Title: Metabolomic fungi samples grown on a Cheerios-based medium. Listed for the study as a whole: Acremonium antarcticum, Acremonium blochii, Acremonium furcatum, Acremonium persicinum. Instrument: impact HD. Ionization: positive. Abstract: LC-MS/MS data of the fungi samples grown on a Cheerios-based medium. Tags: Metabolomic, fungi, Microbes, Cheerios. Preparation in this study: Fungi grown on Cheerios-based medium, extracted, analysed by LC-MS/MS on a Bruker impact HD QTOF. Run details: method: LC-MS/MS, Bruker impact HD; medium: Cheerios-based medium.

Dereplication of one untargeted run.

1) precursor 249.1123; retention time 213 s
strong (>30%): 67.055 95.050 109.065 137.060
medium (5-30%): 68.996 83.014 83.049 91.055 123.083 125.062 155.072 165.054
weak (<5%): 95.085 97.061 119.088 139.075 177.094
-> Composition C14H17O4+; not identified further.
Peak assignments: m/z 165.054 C9H9O3+ (loss of C5H8O) | m/z 139.075 C8H11O2+ | m/z 137.060 C8H9O2+ | m/z 109.065 C7H9O+ | m/z 95.085 C7H11+ | m/z 95.050 C6H7O+ | m/z 91.055 C7H7+ | m/z 83.049 C5H7O+ | m/z 83.014 C4H3O2+ | m/z 68.996 C3HO2+ | m/z 67.055 C5H7+

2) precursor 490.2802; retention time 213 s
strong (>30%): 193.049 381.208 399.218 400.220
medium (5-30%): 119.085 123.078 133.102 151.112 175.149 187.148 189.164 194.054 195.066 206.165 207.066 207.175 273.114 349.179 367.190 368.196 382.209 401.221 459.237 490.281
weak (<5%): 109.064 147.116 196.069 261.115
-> Composition C27H40NO7+; not identified further.
Peak assignments: m/z 490.281 C27H40NO7+ precursor | m/z 459.237 C26H35O7+ (loss of CH5N) | m/z 381.208 C24H29O4+ | m/z 273.114 C16H17O4+ | m/z 207.175 C14H23O+ | m/z 207.066 C11H11O4+ | m/z 195.066 C10H11O4+ | m/z 193.049 C10H9O4+ | m/z 189.164 C14H21+ | m/z 187.148 C14H19+ | m/z 175.149 C13H19+ | m/z 151.112 C10H15O+ | m/z 147.116 C11H15+ | m/z 133.102 C10H13+ | m/z 119.085 C9H11+ | m/z 109.064 C7H9O+

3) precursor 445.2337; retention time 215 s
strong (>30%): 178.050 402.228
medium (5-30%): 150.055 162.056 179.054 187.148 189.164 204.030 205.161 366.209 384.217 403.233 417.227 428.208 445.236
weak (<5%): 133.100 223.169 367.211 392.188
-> C24H33N2O6+; most likely C24H32N2O6 as [M+H]+. No structure assigned. Likely class: Isoindoles and derivatives.
Peak assignments: m/z 445.236 C24H33N2O6+ precursor | m/z 428.208 C24H30NO6+ (loss of NH3) | m/z 402.228 C23H32NO5+ (loss of HNCO) | m/z 392.188 C24H26NO4+ (loss of 2 H2O + NH3) | m/z 384.217 C23H30NO4+ (loss of CH3NO2) | m/z 367.211 C20H31O6+ (loss of C4H2N2) | m/z 223.169 C14H23O2+ | m/z 204.030 C10H6NO4+ | m/z 189.164 C14H21+ | m/z 187.148 C14H19+ | m/z 178.050 C9H8NO3+ | m/z 162.056 C9H8NO2+ | m/z 150.055 C8H8NO2+ | m/z 133.100 C10H13+
Ranked candidates for C24H32N2O6 [M+H]+: CC1CCC2C(C)(C)C(O)C(O)CC2(C)C12Cc1c(O)cc3c(c1O2)CN(C(N)=O)C3=O (in silico) (0.19) | something else (0.81)

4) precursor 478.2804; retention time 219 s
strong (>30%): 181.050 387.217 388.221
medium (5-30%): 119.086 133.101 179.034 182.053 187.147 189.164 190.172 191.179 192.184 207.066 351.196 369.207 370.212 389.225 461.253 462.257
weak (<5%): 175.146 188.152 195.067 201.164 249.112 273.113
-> C26H40NO7+; most likely C26H36O7 as [M+NH4]+. No structure assigned. Likely class: Benzofurans.
Peak assignments: m/z 461.253 C26H37O7+ (loss of NH3) | m/z 387.217 C23H31O5+ (loss of C3H9NO2) | m/z 369.207 C23H29O4+ | m/z 351.196 C23H27O3+ | m/z 273.113 C16H17O4+ | m/z 249.112 C14H17O4+ | m/z 207.066 C11H11O4+ | m/z 201.164 C15H21+ | m/z 191.179 C14H23+ | m/z 189.164 C14H21+ | m/z 187.147 C14H19+ | m/z 181.050 C9H9O4+ | m/z 179.034 C9H7O4+ | m/z 175.146 C13H19+ | m/z 133.101 C10H13+ | m/z 119.086 C9H11+

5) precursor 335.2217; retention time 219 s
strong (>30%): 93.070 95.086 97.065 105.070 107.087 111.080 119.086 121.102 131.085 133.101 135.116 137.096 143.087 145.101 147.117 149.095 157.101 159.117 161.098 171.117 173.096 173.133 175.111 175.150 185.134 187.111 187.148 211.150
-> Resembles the [M+H]+ spectrum of a known compound (CC(=O)C1(O)CCC2C3CC=C4CC(=O)CCC4(C)C3C(O)CC21C, m/z 347.2217); the precursor differs by -C. So [M+H]+ of C20H30O4. The formula is firmer than the structure.
Peak assignments: m/z 187.148 C14H19+ | m/z 187.111 C13H15O+ | m/z 175.111 C12H15O+ | m/z 173.133 C13H17+ | m/z 173.096 C12H13O+ | m/z 171.117 C13H15+ | m/z 159.117 C12H15+ | m/z 157.101 C12H13+ | m/z 149.095 C10H13O+ | m/z 147.117 C11H15+ | m/z 145.101 C11H13+ | m/z 137.096 C9H13O+ | m/z 135.116 C10H15+ | m/z 133.101 C10H13+ | m/z 131.085 C10H11+ | m/z 121.102 C9H13+ | m/z 119.086 C9H11+ | m/z 111.080 C7H11O+ | m/z 105.070 C8H9+ | m/z 97.065 C6H9O+ | m/z 93.070 C7H9+

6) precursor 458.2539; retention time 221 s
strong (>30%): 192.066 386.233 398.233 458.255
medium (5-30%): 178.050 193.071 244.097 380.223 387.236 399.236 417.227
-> C26H36NO6+; most likely C26H35NO6 as [M+H]+. No structure assigned. Likely class: Isoindoles and derivatives.
Peak assignments: m/z 458.255 C26H36NO6+ precursor | m/z 417.227 C24H33O6+ (loss of C2H3N) | m/z 398.233 C24H32NO4+ (loss of C2H4O2) | m/z 386.233 C23H32NO4+ (loss of C3H4O2) | m/z 380.223 C24H30NO3+ (loss of C2H6O3) | m/z 244.097 C14H14NO3+ | m/z 192.066 C10H10NO3+ | m/z 178.050 C9H8NO3+

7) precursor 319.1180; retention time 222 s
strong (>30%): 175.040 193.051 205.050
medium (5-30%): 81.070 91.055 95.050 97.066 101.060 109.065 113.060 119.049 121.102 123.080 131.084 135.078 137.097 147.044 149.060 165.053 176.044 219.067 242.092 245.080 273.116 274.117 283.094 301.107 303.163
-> C17H19O6+; most likely C17H18O6 as [M+H]+. No structure assigned.
Peak assignments: m/z 301.107 C17H17O5+ (loss of H2O) | m/z 283.094 C17H15O4+ (loss of 2 H2O) | m/z 245.080 C14H13O4+ (loss of C3H6O2) | m/z 205.050 C11H9O4+ | m/z 193.051 C10H9O4+ | m/z 175.040 C10H7O3+ | m/z 165.053 C9H9O3+ | m/z 149.060 C9H9O2+ | m/z 147.044 C9H7O2+ | m/z 137.097 C9H13O+ | m/z 131.084 C10H11+ | m/z 123.080 C8H11O+ | m/z 121.102 C9H13+ | m/z 119.049 C8H7O+ | m/z 113.060 C6H9O2+ | m/z 109.065 C7H9O+ | m/z 101.060 C5H9O2+ | m/z 97.066 C6H9O+ | m/z 95.050 C6H7O+ | m/z 91.055 C7H7+ | m/z 81.070 C6H9+
Ranked candidates for C17H18O6 [M+H]+: CC(=CCc1c(O)c2c(c(C)c1C=O)COC2=O)CCC(=O)O (0.10) | something else (0.90)

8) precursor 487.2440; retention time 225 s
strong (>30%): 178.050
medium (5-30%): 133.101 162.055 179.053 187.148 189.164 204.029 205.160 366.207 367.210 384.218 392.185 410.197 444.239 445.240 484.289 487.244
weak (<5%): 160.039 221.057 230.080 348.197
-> C26H35N2O7+; most likely C26H34N2O7 as [M+H]+. No structure assigned. Likely class: Isoindoles and derivatives.
Peak assignments: m/z 487.244 C26H35N2O7+ precursor | m/z 444.239 C25H34NO6+ (loss of HNCO) | m/z 410.197 C24H28NO5+ (loss of C2H7NO2) | m/z 392.185 C24H26NO4+ (loss of C2H9NO3) | m/z 384.218 C23H30NO4+ | m/z 366.207 C23H28NO3+ | m/z 348.197 C23H26NO2+ | m/z 230.080 C13H12NO3+ | m/z 221.057 C10H9N2O4+ | m/z 205.160 C14H21O+ | m/z 204.029 C10H6NO4+ | m/z 189.164 C14H21+ | m/z 187.148 C14H19+ | m/z 178.050 C9H8NO3+ | m/z 162.055 C9H8NO2+ | m/z 160.039 C9H6NO2+ | m/z 133.101 C10H13+

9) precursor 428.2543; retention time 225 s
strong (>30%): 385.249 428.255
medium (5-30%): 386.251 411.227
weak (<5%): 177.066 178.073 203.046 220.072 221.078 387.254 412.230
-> C24H34N3O4+; most likely C24H33N3O4 as [M+H]+. No structure assigned.
Peak assignments: m/z 428.255 C24H34N3O4+ precursor | m/z 411.227 C24H31N2O4+ (loss of NH3) | m/z 385.249 C23H33N2O3+ (loss of HNCO) | m/z 220.072 C10H10N3O3+ | m/z 203.046 C10H7N2O3+ | m/z 177.066 C9H9N2O2+

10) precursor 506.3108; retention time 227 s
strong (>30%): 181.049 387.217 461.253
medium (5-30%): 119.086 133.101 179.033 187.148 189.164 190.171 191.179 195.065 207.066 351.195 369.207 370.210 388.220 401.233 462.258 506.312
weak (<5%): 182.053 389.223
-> C28H44NO7+; most likely C28H40O7 as [M+NH4]+. No structure assigned.
Peak assignments: m/z 506.312 C28H44NO7+ precursor | m/z 461.253 C26H37O7+ (loss of C2H7N) | m/z 401.233 C24H33O5+ | m/z 387.217 C23H31O5+ | m/z 207.066 C11H11O4+ | m/z 195.065 C10H11O4+ | m/z 191.179 C14H23+ | m/z 189.164 C14H21+ | m/z 187.148 C14H19+ | m/z 181.049 C9H9O4+ | m/z 179.033 C9H7O4+ | m/z 133.101 C10H13+ | m/z 119.086 C9H11+

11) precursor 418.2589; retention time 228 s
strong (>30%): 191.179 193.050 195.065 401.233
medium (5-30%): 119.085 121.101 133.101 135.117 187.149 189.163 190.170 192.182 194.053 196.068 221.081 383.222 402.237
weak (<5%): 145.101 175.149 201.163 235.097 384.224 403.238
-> C24H36NO5+; most likely C24H32O5 as [M+NH4]+. No structure assigned.
Peak assignments: m/z 401.233 C24H33O5+ (loss of NH3) | m/z 383.222 C24H31O4+ (loss of H2O + NH3) | m/z 235.097 C13H15O4+ | m/z 221.081 C12H13O4+ | m/z 201.163 C15H21+ | m/z 195.065 C10H11O4+ | m/z 193.050 C10H9O4+ | m/z 191.179 C14H23+ | m/z 189.163 C14H21+ | m/z 187.149 C14H19+ | m/z 175.149 C13H19+ | m/z 145.101 C11H13+ | m/z 135.117 C10H15+ | m/z 133.101 C10H13+ | m/z 121.101 C9H13+ | m/z 119.085 C9H11+

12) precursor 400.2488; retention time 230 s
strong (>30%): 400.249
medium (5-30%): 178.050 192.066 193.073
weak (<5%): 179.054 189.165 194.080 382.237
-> C24H34NO4+; most likely C24H33NO4 as [M+H]+. No structure assigned.
Peak assignments: m/z 400.249 C24H34NO4+ precursor | m/z 382.237 C24H32NO3+ (loss of H2O) | m/z 194.080 C10H12NO3+ | m/z 192.066 C10H10NO3+ | m/z 178.050 C9H8NO3+
Ranked candidates for C24H33NO4 [M+H]+: CC1NC(=O)c2cc(O)c3c(c21)OC12CCC(O)C(C)(C)C1CCC(C)C2(C)C3 (0.12) | COc1cc2c(c3c1CC1(O3)C(C)CCC3C(C)(C)C(O)CCC31C)CNC2=O (in silico) (0.06) | CC1CCC2C(C)(C)C(O)CCC23Oc2c(c(O)cc4c2CN(C)C4=O)CC13C (0.04) | Stachybotrin E, CC1CCC2C(C)(C)C(O)CCC2(C)C12Cc1c(O)cc3c(c1O2)CN(C)C3=O (0.03) | something else (0.75)

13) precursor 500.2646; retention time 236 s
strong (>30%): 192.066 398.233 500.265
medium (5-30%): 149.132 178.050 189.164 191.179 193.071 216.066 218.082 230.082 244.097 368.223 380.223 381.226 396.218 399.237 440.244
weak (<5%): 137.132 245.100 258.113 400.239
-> C28H38NO7+; most likely C28H37NO7 as [M+H]+. No structure assigned. Likely class: Isoindoles and derivatives.
Peak assignments: m/z 500.265 C28H38NO7+ precursor | m/z 440.244 C26H34NO5+ (loss of C2H4O2) | m/z 398.233 C24H32NO4+ | m/z 396.218 C24H30NO4+ | m/z 380.223 C24H30NO3+ | m/z 368.223 C23H30NO3+ | m/z 258.113 C15H16NO3+ | m/z 244.097 C14H14NO3+ | m/z 230.082 C13H12NO3+ | m/z 218.082 C12H12NO3+ | m/z 216.066 C12H10NO3+ | m/z 192.066 C10H10NO3+ | m/z 191.179 C14H23+ | m/z 189.164 C14H21+ | m/z 178.050 C9H8NO3+ | m/z 149.132 C11H17+ | m/z 137.132 C10H17+

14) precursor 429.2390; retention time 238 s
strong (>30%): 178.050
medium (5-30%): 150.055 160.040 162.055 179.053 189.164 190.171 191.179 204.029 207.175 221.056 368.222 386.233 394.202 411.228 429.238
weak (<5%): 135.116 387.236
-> C24H33N2O5+; most likely C24H32N2O5 as [M+H]+. No structure assigned. Likely class: Isoindoles and derivatives.
Peak assignments: m/z 429.238 C24H33N2O5+ precursor | m/z 411.228 C24H31N2O4+ (loss of H2O) | m/z 394.202 C24H28NO4+ (loss of H2O + NH3) | m/z 386.233 C23H32NO4+ (loss of HNCO) | m/z 368.222 C23H30NO3+ (loss of CH3NO2) | m/z 221.056 C10H9N2O4+ | m/z 207.175 C14H23O+ | m/z 204.029 C10H6NO4+ | m/z 191.179 C14H23+ | m/z 189.164 C14H21+ | m/z 178.050 C9H8NO3+ | m/z 162.055 C9H8NO2+ | m/z 160.040 C9H6NO2+ | m/z 150.055 C8H8NO2+ | m/z 135.116 C10H15+

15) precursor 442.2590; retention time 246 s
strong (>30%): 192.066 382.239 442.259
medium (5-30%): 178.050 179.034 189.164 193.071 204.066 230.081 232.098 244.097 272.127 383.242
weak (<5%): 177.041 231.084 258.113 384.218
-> C26H36NO5+; most likely C26H35NO5 as [M+H]+. No structure assigned.
Peak assignments: m/z 442.259 C26H36NO5+ precursor | m/z 384.218 C23H30NO4+ (loss of C3H6O) | m/z 382.239 C24H32NO3+ (loss of C2H4O2) | m/z 272.127 C16H18NO3+ | m/z 258.113 C15H16NO3+ | m/z 244.097 C14H14NO3+ | m/z 232.098 C13H14NO3+ | m/z 230.081 C13H12NO3+ | m/z 204.066 C11H10NO3+ | m/z 192.066 C10H10NO3+ | m/z 189.164 C14H21+ | m/z 179.034 C9H7O4+ | m/z 178.050 C9H8NO3+

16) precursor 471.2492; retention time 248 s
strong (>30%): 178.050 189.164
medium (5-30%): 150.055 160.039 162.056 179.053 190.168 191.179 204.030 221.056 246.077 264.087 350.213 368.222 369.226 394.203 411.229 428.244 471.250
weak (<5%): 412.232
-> C26H35N2O6+; most likely C26H34N2O6 as [M+H]+. No structure assigned.
Peak assignments: m/z 471.250 C26H35N2O6+ precursor | m/z 428.244 C25H34NO5+ (loss of HNCO) | m/z 411.229 C24H31N2O4+ (loss of C2H4O2) | m/z 394.203 C24H28NO4+ (loss of C2H7NO2) | m/z 368.222 C23H30NO3+ | m/z 350.213 C23H28NO2+ | m/z 264.087 C13H14NO5+ | m/z 246.077 C13H12NO4+ | m/z 221.056 C10H9N2O4+ | m/z 204.030 C10H6NO4+ | m/z 191.179 C14H23+ | m/z 189.164 C14H21+ | m/z 178.050 C9H8NO3+ | m/z 162.056 C9H8NO2+ | m/z 160.039 C9H6NO2+ | m/z 150.055 C8H8NO2+
Ranked candidates for C26H34N2O6 [M+H]+: CC(=O)OC1CCC2(C)C(CCC(C)C23Cc2c(O)cc4c(c2O3)CN(C(N)=O)C4=O)C1(C)C (in silico) (0.07) | CC(=O)OC1CCC23Oc4c(c(O)cc5c4CN(C(N)=O)C5=O)CC2(C)C(C)CCC3C1(C)C (in silico) (0.04) | something else (0.89)

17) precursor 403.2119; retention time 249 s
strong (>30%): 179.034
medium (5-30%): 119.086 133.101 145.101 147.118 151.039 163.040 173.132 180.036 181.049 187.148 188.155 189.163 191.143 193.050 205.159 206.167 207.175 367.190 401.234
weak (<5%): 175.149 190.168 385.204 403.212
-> Composition C23H31O6+; not identified further.
Peak assignments: m/z 403.212 C23H31O6+ precursor | m/z 367.190 C23H27O4+ (loss of 2 H2O) | m/z 207.175 C14H23O+ | m/z 205.159 C14H21O+ | m/z 193.050 C10H9O4+ | m/z 191.143 C13H19O+ | m/z 189.163 C14H21+ | m/z 187.148 C14H19+ | m/z 181.049 C9H9O4+ | m/z 179.034 C9H7O4+ | m/z 175.149 C13H19+ | m/z 173.132 C13H17+ | m/z 163.040 C9H7O3+ | m/z 151.039 C8H7O3+ | m/z 145.101 C11H13+ | m/z 133.101 C10H13+ | m/z 119.086 C9H11+

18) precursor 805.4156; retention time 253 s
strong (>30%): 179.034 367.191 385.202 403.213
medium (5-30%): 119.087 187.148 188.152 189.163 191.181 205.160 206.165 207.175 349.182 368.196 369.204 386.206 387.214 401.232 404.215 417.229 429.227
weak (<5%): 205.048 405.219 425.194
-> Composition C46H61O12+; not identified further.
Peak assignments: m/z 429.227 C25H33O6+ | m/z 425.194 C25H29O6+ | m/z 403.213 C23H31O6+ | m/z 401.232 C24H33O5+ | m/z 387.214 C23H31O5+ | m/z 385.202 C23H29O5+ | m/z 369.204 C23H29O4+ | m/z 367.191 C23H27O4+ | m/z 349.182 C16H29O8+ | m/z 207.175 C14H23O+ | m/z 205.048 C11H9O4+ | m/z 189.163 C14H21+ | m/z 187.148 C14H19+ | m/z 179.034 C9H7O4+ | m/z 119.087 C9H11+

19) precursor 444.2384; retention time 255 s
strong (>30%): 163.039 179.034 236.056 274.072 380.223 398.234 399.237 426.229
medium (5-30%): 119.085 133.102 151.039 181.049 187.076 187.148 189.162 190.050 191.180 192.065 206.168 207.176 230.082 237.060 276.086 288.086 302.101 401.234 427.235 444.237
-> C25H34NO6+; most likely C25H33NO6 as [M+H]+. No structure assigned. Likely class: Isoindoles and derivatives.
Peak assignments: m/z 444.237 C25H34NO6+ precursor | m/z 426.229 C25H32NO5+ (loss of H2O) | m/z 401.234 C24H33O5+ (loss of HNCO) | m/z 398.234 C24H32NO4+ (loss of CH2O2) | m/z 380.223 C24H30NO3+ (loss of CH2O2 + H2O) | m/z 302.101 C16H16NO5+ | m/z 288.086 C15H14NO5+ | m/z 276.086 C14H14NO5+ | m/z 274.072 C14H12NO5+ | m/z 236.056 C11H10NO5+ | m/z 230.082 C13H12NO3+ | m/z 192.065 C10H10NO3+ | m/z 191.180 C14H23+ | m/z 190.050 C10H8NO3+ | m/z 189.162 C14H21+ | m/z 187.148 C14H19+ | m/z 187.076 C12H11O2+ | m/z 181.049 C9H9O4+ | m/z 179.034 C9H7O4+ | m/z 163.039 C9H7O3+ | m/z 151.039 C8H7O3+ | m/z 133.102 C10H13+ | m/z 119.085 C9H11+
Ranked candidates for C25H33NO6 [M+H]+: Stachybotrin H, CC1CCC2C(C)(C)C(O)CCC2(C)C12Cc1c(O)cc3c(c1O2)CN(CC(=O)O)C3=O (0.06) | CC(C)=CCCC(C)=CCCC1(C)Oc2c(c(O)cc3c2CN(CC(=O)O)C3=O)CC1O (0.04) | something else (0.90)

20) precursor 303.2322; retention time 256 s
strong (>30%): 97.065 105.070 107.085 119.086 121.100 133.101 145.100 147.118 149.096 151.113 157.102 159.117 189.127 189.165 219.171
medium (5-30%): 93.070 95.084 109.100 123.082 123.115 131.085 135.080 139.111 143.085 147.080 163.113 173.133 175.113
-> Composition C20H31O2+; not identified further.
Peak assignments: m/z 189.165 C14H21+ | m/z 189.127 C13H17O+ | m/z 173.133 C13H17+ | m/z 159.117 C12H15+ | m/z 151.113 C10H15O+ | m/z 149.096 C10H13O+ | m/z 147.080 C10H11O+ | m/z 145.100 C11H13+ | m/z 143.085 C11H11+ | m/z 139.111 C9H15O+ | m/z 135.080 C9H11O+ | m/z 133.101 C10H13+ | m/z 131.085 C10H11+ | m/z 121.100 C9H13+ | m/z 119.086 C9H11+ | m/z 109.100 C8H13+ | m/z 107.085 C8H11+ | m/z 105.070 C8H9+ | m/z 97.065 C6H9O+ | m/z 95.084 C7H11+ | m/z 93.070 C7H9+

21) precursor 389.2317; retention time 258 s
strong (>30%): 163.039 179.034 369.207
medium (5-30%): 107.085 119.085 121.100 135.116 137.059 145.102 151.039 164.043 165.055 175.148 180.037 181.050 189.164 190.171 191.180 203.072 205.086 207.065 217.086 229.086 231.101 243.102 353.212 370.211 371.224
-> Tentative composition C23H33O5+.
Peak assignments: m/z 371.224 C23H31O4+ (loss of H2O) | m/z 353.212 C23H29O3+ (loss of 2 H2O) | m/z 243.102 C15H15O3+ | m/z 231.101 C14H15O3+ | m/z 229.086 C14H13O3+ | m/z 217.086 C13H13O3+ | m/z 207.065 C11H11O4+ | m/z 205.086 C12H13O3+ | m/z 191.180 C14H23+ | m/z 189.164 C14H21+ | m/z 181.050 C9H9O4+ | m/z 179.034 C9H7O4+ | m/z 175.148 C13H19+ | m/z 165.055 C9H9O3+ | m/z 163.039 C9H7O3+ | m/z 151.039 C8H7O3+ | m/z 145.102 C11H13+ | m/z 137.059 C8H9O2+ | m/z 135.116 C10H15+ | m/z 121.100 C9H13+ | m/z 119.085 C9H11+ | m/z 107.085 C8H11+

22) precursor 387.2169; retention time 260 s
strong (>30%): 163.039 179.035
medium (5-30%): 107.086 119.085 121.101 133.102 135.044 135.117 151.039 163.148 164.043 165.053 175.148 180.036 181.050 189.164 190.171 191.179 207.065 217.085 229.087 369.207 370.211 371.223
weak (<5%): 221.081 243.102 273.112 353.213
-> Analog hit: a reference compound | CC(=O)OC1CCC2(C)C(CCC(C)C23Cc2c(O)cc4c(c2O3)COC4=O)C1(C)C | [M+H]+ | delta -42.0106 | -C2H2O. Formula C23H30O5, [M+H]+. Treat the relationship as a lead only.
Peak assignments: m/z 369.207 C23H29O4+ (loss of H2O) | m/z 273.112 C16H17O4+ | m/z 243.102 C15H15O3+ | m/z 229.087 C14H13O3+ | m/z 221.081 C12H13O4+ | m/z 217.085 C13H13O3+ | m/z 207.065 C11H11O4+ | m/z 191.179 C14H23+ | m/z 189.164 C14H21+ | m/z 181.050 C9H9O4+ | m/z 179.035 C9H7O4+ | m/z 175.148 C13H19+ | m/z 165.053 C9H9O3+ | m/z 163.148 C12H19+ | m/z 163.039 C9H7O3+ | m/z 151.039 C8H7O3+ | m/z 135.117 C10H15+ | m/z 133.102 C10H13+ | m/z 121.101 C9H13+ | m/z 119.085 C9H11+ | m/z 107.086 C8H11+
